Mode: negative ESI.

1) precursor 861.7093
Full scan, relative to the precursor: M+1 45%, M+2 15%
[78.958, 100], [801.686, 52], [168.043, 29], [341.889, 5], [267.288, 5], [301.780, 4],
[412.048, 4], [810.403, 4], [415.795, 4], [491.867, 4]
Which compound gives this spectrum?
SM 42:0;O2, C47H97N2O6P, [M+HCOO]-; sphingomyelin by its class-specific fragments. Retention 8.1 min. Collision energy 40.
Assigned peaks: 168.043: C4H11NO4P- | 801.686: C46H94N2O6P- loss of C2H4O2

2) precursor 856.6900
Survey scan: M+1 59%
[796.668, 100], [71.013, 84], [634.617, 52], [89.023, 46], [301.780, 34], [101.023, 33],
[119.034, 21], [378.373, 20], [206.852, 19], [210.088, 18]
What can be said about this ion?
Composition C49H94NO10-; not identified further. Retention 7.7 min. Collision energy 40.
Assigned peaks: 71.013: C3H3O2- | 119.034: C4H7O4- | 378.373: C25H48NO- | 796.668: C47H90NO8- loss of C2H4O2

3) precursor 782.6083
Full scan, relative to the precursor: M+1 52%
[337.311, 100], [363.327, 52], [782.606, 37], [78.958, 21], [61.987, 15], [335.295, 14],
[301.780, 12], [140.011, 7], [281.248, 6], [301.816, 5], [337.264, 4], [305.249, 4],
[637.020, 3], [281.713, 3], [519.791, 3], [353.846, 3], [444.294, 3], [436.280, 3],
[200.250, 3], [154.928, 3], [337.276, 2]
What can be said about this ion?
Composition C45H85NO7P-; not identified further. Likely class: Glycerophospholipids. Retention 7.7 min. Collision energy 40.
Assigned peaks: 140.011: C2H7NO4P- | 281.248: C18H33O2- | 335.295: C22H39O2- | 337.311: C22H41O2- | 363.327: C24H43O2- | 782.606: C45H85NO7P- (precursor)

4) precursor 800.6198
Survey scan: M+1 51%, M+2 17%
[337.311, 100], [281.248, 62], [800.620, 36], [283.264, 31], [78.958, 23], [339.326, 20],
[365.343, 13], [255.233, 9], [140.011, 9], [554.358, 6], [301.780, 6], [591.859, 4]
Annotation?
phosphatidylethanolamine; PE 40:1; C45H88NO8P; [M-H]-. Only the total of carbons and double bonds is known. Retention 8.0 min. Collision energy 40.
Assigned peaks: 78.958: O3P- | 255.233: C16H31O2- | 281.248: C18H33O2- | 283.264: C18H35O2- | 337.311: C22H41O2- | 339.326: C22H43O2- | 365.343: C24H45O2- | 800.620: C45H87NO8P- (precursor)

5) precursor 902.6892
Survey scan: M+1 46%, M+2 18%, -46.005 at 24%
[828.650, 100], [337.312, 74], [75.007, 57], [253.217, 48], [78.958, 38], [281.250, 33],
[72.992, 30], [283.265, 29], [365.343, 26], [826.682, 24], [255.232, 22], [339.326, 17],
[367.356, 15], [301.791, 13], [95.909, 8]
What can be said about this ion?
Level 3: PC 40:1 | C48H94NO8P | [M+CH3COO]-. Only the total of carbons and double bonds is known. Retention 7.9 min. Collision energy 40.
Assigned peaks: 78.958: O3P- | 253.217: C16H29O2- | 255.232: C16H31O2- | 283.265: C18H35O2- | 337.312: C22H41O2- | 339.326: C22H43O2- | 365.343: C24H45O2- | 828.650: C47H91NO8P- loss of C3H6O2

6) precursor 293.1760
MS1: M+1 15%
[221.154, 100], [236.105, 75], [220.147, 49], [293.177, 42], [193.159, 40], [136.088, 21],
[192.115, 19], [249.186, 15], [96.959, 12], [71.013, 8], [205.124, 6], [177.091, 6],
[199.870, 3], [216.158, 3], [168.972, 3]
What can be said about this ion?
The ion is best explained as C17H25O4-. Retention 8.0 min. Collision energy 40.
Assigned peaks: 71.013: C3H3O2- | 136.088: C9H12O-• | 177.091: C11H13O2- loss of C6H12O2 | 192.115: C12H16O2-• | 193.159: C13H21O- loss of C4H4O3 | 205.124: C13H17O2- loss of C4H8O2 | 220.147: C14H20O2-• | 221.154: C14H21O2- loss of C3H4O2 | 236.105: C13H16O4-• | 249.186: C16H25O2- loss of CO2 | 293.177: C17H25O4- (precursor)

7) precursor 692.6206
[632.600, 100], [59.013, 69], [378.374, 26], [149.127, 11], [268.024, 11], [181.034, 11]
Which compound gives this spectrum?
Composition C43H82NO5-; not identified further. Retention 7.8 min. Collision energy 40.
Assigned peaks: 378.374: C25H48NO- | 632.600: C41H78NO3- loss of C2H4O2

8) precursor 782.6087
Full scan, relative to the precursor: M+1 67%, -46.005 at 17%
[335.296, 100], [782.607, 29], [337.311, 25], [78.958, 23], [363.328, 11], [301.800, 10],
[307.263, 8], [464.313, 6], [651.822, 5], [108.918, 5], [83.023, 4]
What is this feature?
Composition C45H85NO7P-; not identified further. Likely class: Glycerophospholipids. Retention 7.8 min. Collision energy 40.
Assigned peaks: 335.296: C22H39O2- | 337.311: C22H41O2- | 782.607: C45H85NO7P- (precursor)

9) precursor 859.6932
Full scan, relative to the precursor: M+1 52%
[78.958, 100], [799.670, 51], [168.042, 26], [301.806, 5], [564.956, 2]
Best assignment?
sphingomyelin; SM 42:1;O2; C47H95N2O6P; [M+HCOO]-. Sum composition; the individual chains are not resolved. Retention 7.9 min. Collision energy 40.
Assigned peaks: 168.042: C4H11NO4P- | 799.670: C46H92N2O6P- loss of C2H4O2

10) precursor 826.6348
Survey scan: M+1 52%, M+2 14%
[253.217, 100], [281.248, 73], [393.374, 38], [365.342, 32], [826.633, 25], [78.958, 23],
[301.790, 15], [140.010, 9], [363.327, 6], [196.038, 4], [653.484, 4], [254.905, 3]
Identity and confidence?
Level 3: PE 42:2 | C47H90NO8P | [M-H]-. Sum composition; the individual chains are not resolved. Retention 8.1 min. Collision energy 40.
Assigned peaks: 253.217: C16H29O2- | 281.248: C18H33O2- | 363.327: C24H43O2- | 365.342: C24H45O2- | 393.374: C26H49O2- | 826.633: C47H89NO8P- (precursor)

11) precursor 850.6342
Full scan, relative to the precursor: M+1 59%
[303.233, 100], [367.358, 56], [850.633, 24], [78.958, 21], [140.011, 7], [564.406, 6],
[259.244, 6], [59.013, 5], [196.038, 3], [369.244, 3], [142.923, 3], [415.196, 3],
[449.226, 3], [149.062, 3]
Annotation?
[M-H]- of PE 20:4_24:0, C49H90NO8P (rule-based lipid annotation). Double-bond positions are not determined. Retention 8.1 min. Collision energy 40.
Assigned peaks: 59.013: C2H3O2- | 140.011: C2H7NO4P- | 259.244: C19H31- | 303.233: C20H31O2- | 367.358: C24H47O2- | 850.633: C49H89NO8P- (precursor)

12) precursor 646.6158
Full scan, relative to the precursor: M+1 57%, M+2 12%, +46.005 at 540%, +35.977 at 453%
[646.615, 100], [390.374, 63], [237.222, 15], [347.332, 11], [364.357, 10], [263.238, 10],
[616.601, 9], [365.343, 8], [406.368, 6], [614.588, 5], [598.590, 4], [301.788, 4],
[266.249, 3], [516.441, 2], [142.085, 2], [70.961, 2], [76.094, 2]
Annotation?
Composition C42H80NO3-; not identified further. Likely class: Sphingolipids. Retention 8.0 min. Collision energy 40.
Assigned peaks: 237.222: C16H29O- | 263.238: C18H31O- | 266.249: C17H32NO- | 347.332: C24H43O- | 365.343: C24H45O2- | 390.374: C26H48NO- | 406.368: C26H48NO2- | 614.588: C41H76NO2- loss of CH4O | 646.615: C42H80NO3- (precursor)

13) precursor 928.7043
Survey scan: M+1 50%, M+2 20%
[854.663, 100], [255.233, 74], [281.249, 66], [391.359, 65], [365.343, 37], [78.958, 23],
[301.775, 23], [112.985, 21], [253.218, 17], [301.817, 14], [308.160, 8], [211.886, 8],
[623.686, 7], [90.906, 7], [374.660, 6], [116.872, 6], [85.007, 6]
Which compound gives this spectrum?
PC 42:2, C50H96NO8P, [M+CH3COO]-; phosphatidylcholine by its class-specific fragments. Sum composition; the individual chains are not resolved. Retention 7.8 min. Collision energy 40.
Assigned peaks: 78.958: O3P- | 253.218: C16H29O2- | 255.233: C16H31O2- | 281.249: C18H33O2- | 365.343: C24H45O2- | 391.359: C26H47O2- | 854.663: C49H93NO8P- loss of C3H6O2

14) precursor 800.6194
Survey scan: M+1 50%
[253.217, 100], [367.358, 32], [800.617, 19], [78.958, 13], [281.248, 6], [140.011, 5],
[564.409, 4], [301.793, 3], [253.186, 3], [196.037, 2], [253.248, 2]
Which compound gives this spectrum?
Level 3: PE 16:1_24:0 | C45H88NO8P | [M-H]-. Retention 8.1 min. Collision energy 40.
Assigned peaks: 140.011: C2H7NO4P- | 253.217: C16H29O2- | 281.248: C18H33O2- | 367.358: C24H47O2- | 800.617: C45H87NO8P- (precursor)

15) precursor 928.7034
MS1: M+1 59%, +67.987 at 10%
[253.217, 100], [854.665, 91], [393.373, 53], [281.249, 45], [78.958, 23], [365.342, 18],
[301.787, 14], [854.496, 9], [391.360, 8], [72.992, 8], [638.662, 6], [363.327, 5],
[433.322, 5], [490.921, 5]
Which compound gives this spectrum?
Fragments are those of a phosphatidylcholine. Mass fits PC 42:2, C50H96NO8P, as [M+CH3COO]-. Retention 7.9 min. Collision energy 40.
Assigned peaks: 253.217: C16H29O2- | 281.249: C18H33O2- | 363.327: C24H43O2- | 365.342: C24H45O2- | 393.373: C26H49O2- | 638.662: C45H84N- | 854.665: C49H93NO8P- loss of C3H6O2

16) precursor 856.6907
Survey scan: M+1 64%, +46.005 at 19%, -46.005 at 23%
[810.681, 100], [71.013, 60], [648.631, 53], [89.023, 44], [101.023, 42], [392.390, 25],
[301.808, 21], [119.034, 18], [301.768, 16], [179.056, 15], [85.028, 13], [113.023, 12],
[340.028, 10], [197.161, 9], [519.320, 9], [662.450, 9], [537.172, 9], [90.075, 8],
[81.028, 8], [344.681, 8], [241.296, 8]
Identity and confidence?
Composition C49H94NO10-; not identified further. Retention 8.0 min. Collision energy 40.
Assigned peaks: 85.028: C4H5O2- | 89.023: C3H5O3- | 119.034: C4H7O4- | 179.056: C6H11O6- | 392.390: C26H50NO- | 648.631: C42H82NO3- | 810.681: C48H92NO8- loss of CH2O2

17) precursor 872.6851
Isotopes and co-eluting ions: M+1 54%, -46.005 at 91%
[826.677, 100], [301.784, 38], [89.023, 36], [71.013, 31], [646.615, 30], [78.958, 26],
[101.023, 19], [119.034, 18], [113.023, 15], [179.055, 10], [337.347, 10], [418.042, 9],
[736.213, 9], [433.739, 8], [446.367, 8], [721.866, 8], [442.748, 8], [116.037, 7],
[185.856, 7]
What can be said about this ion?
Composition C49H94NO11-; not identified further. Retention 7.9 min. Collision energy 40.
Assigned peaks: 71.013: C3H3O2- | 89.023: C3H5O3- | 101.023: C4H5O3- | 113.023: C5H5O3- | 119.034: C4H7O4- | 179.055: C6H11O6- | 337.347: C23H45O- | 646.615: C42H80NO3- | 826.677: C48H92NO9- loss of CH2O2

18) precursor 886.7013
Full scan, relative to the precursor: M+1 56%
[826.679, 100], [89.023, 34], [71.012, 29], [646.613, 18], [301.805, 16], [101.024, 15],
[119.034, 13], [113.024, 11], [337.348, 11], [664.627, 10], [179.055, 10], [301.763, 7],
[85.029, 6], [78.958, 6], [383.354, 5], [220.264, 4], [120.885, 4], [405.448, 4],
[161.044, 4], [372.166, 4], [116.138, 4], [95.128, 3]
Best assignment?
Composition C50H96NO11-; not identified further. Likely class: Sphingolipids. Retention 7.9 min. Collision energy 40.
Assigned peaks: 85.029: C4H5O2- | 101.024: C4H5O3- | 113.024: C5H5O3- | 119.034: C4H7O4- | 179.055: C6H11O6- | 337.348: C23H45O- | 646.613: C42H80NO3- | 826.679: C48H92NO9- loss of C2H4O2

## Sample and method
Organism: Homo sapiens
Instrument: Thermo Q Exactive HF hybrid Orbitrap
Sample metadata: treatment: mock infection (DMEM only); time: 4 days; material: A549 cells; strain: A549
Dataset: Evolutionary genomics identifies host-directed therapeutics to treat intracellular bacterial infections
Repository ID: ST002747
